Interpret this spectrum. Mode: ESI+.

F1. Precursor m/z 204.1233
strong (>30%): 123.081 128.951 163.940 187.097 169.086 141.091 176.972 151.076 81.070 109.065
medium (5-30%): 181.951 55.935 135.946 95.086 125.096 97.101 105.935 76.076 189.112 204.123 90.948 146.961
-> Ion C9H18NO4+, likely [M+NH4]+ of C9H14O4; structure open. (p = 0.97). RT = 9.2 min.
Peak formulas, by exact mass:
- m/z 204.123 C9H18NO4+ precursor
- m/z 187.097 C9H15O4+ (NH3 lost)
- m/z 169.086 C9H13O3+ (H2O + NH3 lost)
- m/z 151.076 C9H11O2+ (2 H2O + NH3 lost)
- m/z 141.091 C8H13O2+ (CH5NO2 lost)
- m/z 125.096 C8H13O+ (CH5NO3 lost)
- m/z 123.081 C8H11O+ (CH7NO3 lost)
- m/z 109.065 C7H9O+ (C2H9NO3 lost)
- m/z 97.101 C7H13+ (C2H5NO4 lost)
- m/z 95.086 C7H11+ (C2H7NO4 lost)
- m/z 81.070 C6H9+ (C3H9NO4 lost)

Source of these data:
MS platform: Q Exactive
Study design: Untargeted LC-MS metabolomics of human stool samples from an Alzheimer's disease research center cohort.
Run type: blank
Data set: U19 Stanford ADRC Samples
